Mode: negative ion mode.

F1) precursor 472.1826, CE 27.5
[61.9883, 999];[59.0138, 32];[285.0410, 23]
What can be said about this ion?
Formula only (level 4): ion C21H30NO11-; adduct uncertain.

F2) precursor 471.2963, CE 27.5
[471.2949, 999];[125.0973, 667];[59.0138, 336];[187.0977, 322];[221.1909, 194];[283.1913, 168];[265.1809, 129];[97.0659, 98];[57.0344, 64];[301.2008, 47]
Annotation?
The ion is C25H43O8-. Likely class: Carboxylic acids and derivatives.
Peaks:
m/z 57.0344 C3H5O-
m/z 59.0138 C2H3O2-
m/z 97.0659 C6H9O-
m/z 125.0973 C8H13O-
m/z 187.0977 C9H15O4-
m/z 221.1909 C15H25O-
m/z 265.1809 C16H25O3-
m/z 283.1913 C16H27O4- loss of C9H16O4
m/z 471.2949 precursor

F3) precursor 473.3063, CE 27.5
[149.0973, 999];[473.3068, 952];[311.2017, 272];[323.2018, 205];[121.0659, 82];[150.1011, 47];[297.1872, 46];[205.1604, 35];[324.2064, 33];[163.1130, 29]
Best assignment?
The ion is C32H41O3-. Likely class: Benzene and substituted derivatives.
Peaks:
m/z 121.0659 C8H9O-
m/z 149.0973 C10H13O-
m/z 297.1872 C20H25O2- loss of C12H16O
m/z 311.2017 C21H27O2- loss of C11H14O
m/z 323.2018 C22H27O2- loss of C10H14O
m/z 473.3068 precursor

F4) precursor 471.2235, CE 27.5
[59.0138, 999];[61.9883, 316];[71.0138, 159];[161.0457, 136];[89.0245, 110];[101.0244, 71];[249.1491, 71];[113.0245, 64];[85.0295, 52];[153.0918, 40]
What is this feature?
The ion is C23H35O10-. Likely class: Prenol lipids.
Peaks:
m/z 59.0138 C2H3O2-
m/z 71.0138 C3H3O2-
m/z 85.0295 C4H5O2-
m/z 89.0245 C3H5O3-
m/z 101.0244 C4H5O3-
m/z 113.0245 C5H5O3-
m/z 153.0918 C9H13O2-
m/z 161.0457 C6H9O5-

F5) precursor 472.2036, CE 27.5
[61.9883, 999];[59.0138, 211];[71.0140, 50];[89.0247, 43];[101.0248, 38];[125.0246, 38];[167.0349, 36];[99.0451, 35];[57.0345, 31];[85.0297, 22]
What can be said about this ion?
Formula only (level 4): ion C18H34NO13-; adduct uncertain.
Peaks:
m/z 59.0138 C2H3O2-
m/z 71.0140 C3H3O2-
m/z 89.0247 C3H5O3-

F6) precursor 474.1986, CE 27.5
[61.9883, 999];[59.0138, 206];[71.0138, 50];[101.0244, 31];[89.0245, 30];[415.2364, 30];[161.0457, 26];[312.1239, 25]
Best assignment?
Level 4: C21H32NO11-.
Peaks:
m/z 59.0138 C2H3O2-
m/z 71.0138 C3H3O2-

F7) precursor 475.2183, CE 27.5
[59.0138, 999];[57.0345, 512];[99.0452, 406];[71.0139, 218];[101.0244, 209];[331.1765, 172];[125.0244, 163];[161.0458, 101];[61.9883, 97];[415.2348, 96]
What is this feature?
Ion C22H35O11-, likely [M-H]- of C22H36O11; structure open. Likely class: Saccharolipids.
Peaks:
m/z 57.0345 C3H5O-
m/z 59.0138 C2H3O2-
m/z 71.0139 C3H3O2-
m/z 99.0452 C5H7O2-
m/z 101.0244 C4H5O3-
m/z 125.0244 C6H5O3-
m/z 161.0458 C6H9O5-
m/z 331.1765 C16H27O7- loss of C6H8O4

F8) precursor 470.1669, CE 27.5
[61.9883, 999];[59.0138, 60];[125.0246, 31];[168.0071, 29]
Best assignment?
Level 4: C21H28NO11-.
Peaks:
m/z 59.0138 C2H3O2-

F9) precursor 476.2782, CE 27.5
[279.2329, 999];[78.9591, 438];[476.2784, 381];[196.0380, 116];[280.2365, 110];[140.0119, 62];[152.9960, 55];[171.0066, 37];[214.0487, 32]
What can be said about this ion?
lysophosphatidylethanolamine; LPE 18:2; C23H44NO7P; [M-H]-.
Peaks:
m/z 78.9591 O3P-
m/z 140.0119 C2H7NO4P-
m/z 152.9960 C3H6O5P-
m/z 196.0380 C5H11NO5P-
m/z 279.2329 C18H31O2- loss of C5H12NO5P
m/z 476.2784 precursor

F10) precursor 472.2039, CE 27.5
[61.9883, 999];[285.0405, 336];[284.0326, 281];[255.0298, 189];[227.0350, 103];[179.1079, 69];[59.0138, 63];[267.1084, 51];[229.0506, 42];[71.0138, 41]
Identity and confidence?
Not annotated.

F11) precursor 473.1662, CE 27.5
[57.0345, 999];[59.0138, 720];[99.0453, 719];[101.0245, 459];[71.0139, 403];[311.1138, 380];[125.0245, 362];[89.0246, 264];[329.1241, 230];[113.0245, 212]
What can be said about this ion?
Ion C21H29O12-, likely [M-H]- of C21H30O12; structure open.
Peaks:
m/z 57.0345 C3H5O-
m/z 59.0138 C2H3O2-
m/z 71.0139 C3H3O2-
m/z 89.0246 C3H5O3-
m/z 99.0453 C5H7O2-
m/z 101.0245 C4H5O3-
m/z 113.0245 C5H5O3-
m/z 125.0245 C6H5O3-
m/z 311.1138 C15H19O7- loss of C6H10O5
m/z 329.1241 C15H21O8- loss of C6H8O4

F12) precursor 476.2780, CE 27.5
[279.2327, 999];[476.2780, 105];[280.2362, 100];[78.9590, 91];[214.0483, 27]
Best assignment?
lysophosphatidylethanolamine; LPE 18:2; C23H44NO7P; [M-H]-.
Peaks:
m/z 78.9590 O3P-
m/z 279.2327 C18H31O2- loss of C5H12NO5P
m/z 476.2780 precursor

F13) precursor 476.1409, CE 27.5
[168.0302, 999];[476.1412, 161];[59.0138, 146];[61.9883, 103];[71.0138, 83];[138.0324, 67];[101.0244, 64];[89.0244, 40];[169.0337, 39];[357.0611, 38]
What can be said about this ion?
Level 4: C19H26NO13-.
Peaks:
m/z 59.0138 C2H3O2-
m/z 71.0138 C3H3O2-
m/z 89.0244 C3H5O3-
m/z 101.0244 C4H5O3-
m/z 168.0302 C7H6NO4-
m/z 476.1412 precursor

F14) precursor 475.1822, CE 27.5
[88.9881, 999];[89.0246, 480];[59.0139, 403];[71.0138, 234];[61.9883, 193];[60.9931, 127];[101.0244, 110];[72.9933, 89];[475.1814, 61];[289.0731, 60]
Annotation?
The ion is C21H31O12-.
Peaks:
m/z 59.0139 C2H3O2-
m/z 60.9931 CHO3-
m/z 71.0138 C3H3O2-
m/z 72.9933 C2HO3-
m/z 88.9881 C2HO4-
m/z 89.0246 C3H5O3-
m/z 101.0244 C4H5O3-
m/z 475.1814 precursor

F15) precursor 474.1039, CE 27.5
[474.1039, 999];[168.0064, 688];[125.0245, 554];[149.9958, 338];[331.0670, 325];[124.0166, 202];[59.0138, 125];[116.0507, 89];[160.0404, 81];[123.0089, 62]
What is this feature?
Ion C22H20NO11-; neutral C22H21NO11, RDBE 13; structure open.
Peaks:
m/z 59.0138 C2H3O2-
m/z 116.0507 C8H6N-
m/z 124.0166 C6H4O3-•
m/z 125.0245 C6H5O3-
m/z 160.0404 C9H6NO2-
m/z 168.0064 C7H4O5-•
m/z 331.0670 C13H15O10- loss of C9H5NO
m/z 474.1039 precursor

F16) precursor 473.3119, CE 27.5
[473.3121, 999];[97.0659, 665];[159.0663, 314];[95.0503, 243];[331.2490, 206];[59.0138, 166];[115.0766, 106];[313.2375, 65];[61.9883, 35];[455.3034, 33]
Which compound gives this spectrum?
Ion C25H45O8-, likely [M-H]- of C25H46O8; structure open. Likely class: Fatty Acyls.
Peaks:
m/z 59.0138 C2H3O2-
m/z 95.0503 C6H7O-
m/z 97.0659 C6H9O-
m/z 115.0766 C6H11O2-
m/z 159.0663 C7H11O4-
m/z 331.2490 C18H35O5- loss of C7H10O3
m/z 455.3034 C25H43O7- loss of H2O
m/z 473.3121 precursor

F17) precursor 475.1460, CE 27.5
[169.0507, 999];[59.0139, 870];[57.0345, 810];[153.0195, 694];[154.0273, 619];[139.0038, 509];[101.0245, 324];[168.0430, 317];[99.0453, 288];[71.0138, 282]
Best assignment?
The ion is C20H27O13-.
Peaks:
m/z 57.0345 C3H5O-
m/z 59.0139 C2H3O2-
m/z 71.0138 C3H3O2-
m/z 99.0453 C5H7O2-
m/z 101.0245 C4H5O3-
m/z 153.0195 C7H5O4-
m/z 154.0273 C7H6O4-•
m/z 168.0430 C8H8O4-•
m/z 169.0507 C8H9O4-

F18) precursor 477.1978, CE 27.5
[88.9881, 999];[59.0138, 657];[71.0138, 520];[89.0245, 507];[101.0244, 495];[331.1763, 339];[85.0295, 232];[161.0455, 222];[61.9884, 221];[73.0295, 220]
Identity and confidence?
The ion is C21H33O12-.
Peaks:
m/z 59.0138 C2H3O2-
m/z 71.0138 C3H3O2-
m/z 73.0295 C3H5O2-
m/z 85.0295 C4H5O2-
m/z 88.9881 C2HO4-
m/z 89.0245 C3H5O3-
m/z 101.0244 C4H5O3-
m/z 161.0455 C6H9O5-
m/z 331.1763 C16H27O7- loss of C5H6O5

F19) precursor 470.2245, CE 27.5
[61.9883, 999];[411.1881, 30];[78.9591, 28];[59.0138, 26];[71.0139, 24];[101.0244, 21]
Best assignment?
The ion is best explained as C19H36NO12-.

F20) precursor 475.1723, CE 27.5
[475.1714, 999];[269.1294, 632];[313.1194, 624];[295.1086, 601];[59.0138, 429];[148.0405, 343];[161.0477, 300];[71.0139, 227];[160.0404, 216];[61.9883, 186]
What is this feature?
The ion is C23H27N2O9-.
Peaks:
m/z 59.0138 C2H3O2-
m/z 71.0139 C3H3O2-
m/z 148.0405 C8H6NO2-
m/z 160.0404 C9H6NO2-
m/z 161.0477 C9H7NO2-•
m/z 269.1294 C16H17N2O2-
m/z 295.1086 C17H15N2O3- loss of C6H12O6
m/z 313.1194 C17H17N2O4- loss of C6H10O5
m/z 475.1714 precursor

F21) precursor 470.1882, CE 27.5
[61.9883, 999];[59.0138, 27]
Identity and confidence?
Unknown.

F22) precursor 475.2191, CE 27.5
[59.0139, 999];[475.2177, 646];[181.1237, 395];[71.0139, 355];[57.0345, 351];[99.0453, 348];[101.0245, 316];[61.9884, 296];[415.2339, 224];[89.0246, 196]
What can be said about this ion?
The ion is C22H35O11-. Likely class: Saccharolipids.
Peaks:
m/z 57.0345 C3H5O-
m/z 59.0139 C2H3O2-
m/z 71.0139 C3H3O2-
m/z 89.0246 C3H5O3-
m/z 99.0453 C5H7O2-
m/z 101.0245 C4H5O3-
m/z 181.1237 C11H17O2-
m/z 475.2177 precursor

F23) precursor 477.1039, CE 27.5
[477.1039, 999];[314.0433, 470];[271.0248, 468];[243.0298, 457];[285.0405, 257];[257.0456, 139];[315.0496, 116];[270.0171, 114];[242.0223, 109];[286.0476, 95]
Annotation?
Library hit: Isorhamnetin-3-O-glucoside; C22H22O12; [M-H]-; COc1cc(-c2oc3cc(O)cc(O)c3c(=O)c2OC2OC(CO)C(O)C(O)C2O)ccc1O. Isomers are not excluded. Compound class: Phenylpropanoids and polyketides > Flavonoids.
Peaks:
m/z 243.0298 C13H7O5-
m/z 257.0456 C14H9O5-
m/z 285.0405 C15H9O6- loss of C7H12O6
m/z 314.0433 C16H10O7-•
m/z 477.1039 precursor

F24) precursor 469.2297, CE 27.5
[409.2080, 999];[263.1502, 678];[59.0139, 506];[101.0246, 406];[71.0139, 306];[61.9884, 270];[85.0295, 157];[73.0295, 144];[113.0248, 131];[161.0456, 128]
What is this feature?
The ion is C20H37O12-. Likely class: Fatty Acyls.
Peaks:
m/z 59.0139 C2H3O2-
m/z 71.0139 C3H3O2-
m/z 73.0295 C3H5O2-
m/z 85.0295 C4H5O2-
m/z 101.0246 C4H5O3-
m/z 113.0248 C5H5O3-
m/z 161.0456 C6H9O5-
m/z 263.1502 C12H23O6-
m/z 409.2080 C18H33O10- loss of C2H4O2

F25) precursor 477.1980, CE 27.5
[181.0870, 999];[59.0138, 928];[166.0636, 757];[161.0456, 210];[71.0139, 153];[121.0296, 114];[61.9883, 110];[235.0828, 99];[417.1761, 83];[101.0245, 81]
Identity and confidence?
The ion is C21H33O12-.
Peaks:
m/z 59.0138 C2H3O2-
m/z 71.0139 C3H3O2-
m/z 101.0245 C4H5O3-
m/z 121.0296 C7H5O2-
m/z 161.0456 C6H9O5-
m/z 166.0636 C9H10O3-•
m/z 181.0870 C10H13O3-
m/z 235.0828 C9H15O7-

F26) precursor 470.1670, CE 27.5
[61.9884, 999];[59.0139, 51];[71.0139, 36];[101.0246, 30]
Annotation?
Precursor ion composition C21H28NO11-; no structure assigned.
Peaks:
m/z 59.0139 C2H3O2-

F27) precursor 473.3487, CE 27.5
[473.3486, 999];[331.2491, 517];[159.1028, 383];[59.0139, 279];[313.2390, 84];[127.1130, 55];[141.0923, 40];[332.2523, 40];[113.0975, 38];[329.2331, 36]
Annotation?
Precursor ion composition C26H49O7-; no structure assigned.
Peaks:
m/z 59.0139 C2H3O2-
m/z 113.0975 C7H13O-
m/z 127.1130 C8H15O-
m/z 141.0923 C8H13O2-
m/z 159.1028 C8H15O3-
m/z 313.2390 C18H33O4- loss of C8H16O3
m/z 331.2491 C18H35O5- loss of C8H14O2
m/z 473.3486 precursor

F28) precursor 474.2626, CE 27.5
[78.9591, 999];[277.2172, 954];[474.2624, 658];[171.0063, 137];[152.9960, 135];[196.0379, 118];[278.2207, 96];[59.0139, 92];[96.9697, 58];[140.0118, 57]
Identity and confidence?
lysophosphatidylethanolamine; LPE 18:3; C23H42NO7P; [M-H]-.
Peaks:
m/z 59.0139 C2H3O2-
m/z 78.9591 O3P-
m/z 96.9697 H2O4P-
m/z 140.0118 C2H7NO4P-
m/z 152.9960 C3H6O5P-
m/z 171.0063 C3H8O6P-
m/z 196.0379 C5H11NO5P-
m/z 277.2172 C18H29O2- loss of C5H12NO5P
m/z 474.2624 precursor

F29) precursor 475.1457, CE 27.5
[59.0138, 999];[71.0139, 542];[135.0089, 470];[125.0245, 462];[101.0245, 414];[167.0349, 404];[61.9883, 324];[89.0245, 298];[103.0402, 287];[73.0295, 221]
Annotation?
The ion is C20H27O13-. Likely class: Organooxygen compounds.
Peaks:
m/z 59.0138 C2H3O2-
m/z 71.0139 C3H3O2-
m/z 73.0295 C3H5O2-
m/z 89.0245 C3H5O3-
m/z 101.0245 C4H5O3-
m/z 103.0402 C4H7O3-
m/z 125.0245 C6H5O3-
m/z 167.0349 C8H7O4-

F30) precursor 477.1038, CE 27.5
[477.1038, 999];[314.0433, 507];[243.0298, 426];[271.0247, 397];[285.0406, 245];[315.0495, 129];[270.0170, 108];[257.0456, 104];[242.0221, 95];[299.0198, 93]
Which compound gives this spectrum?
Level 2: Isorhamnetin-3-O-glucoside | C22H22O12 | [M-H]- | COc1cc(-c2oc3cc(O)cc(O)c3c(=O)c2OC2OC(CO)C(O)C(O)C2O)ccc1O Isomers are not excluded. Class: Flavonoids.
Peaks:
m/z 243.0298 C13H7O5-
m/z 257.0456 C14H9O5-
m/z 285.0406 C15H9O6- loss of C7H12O6
m/z 314.0433 C16H10O7-•
m/z 477.1038 precursor

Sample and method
Organism listed for the study: Laurus nobilis
Instrument: Q Exactive
Data set: Reference metabolome of Laurus nobilis, several tissues, redundant spectra removed
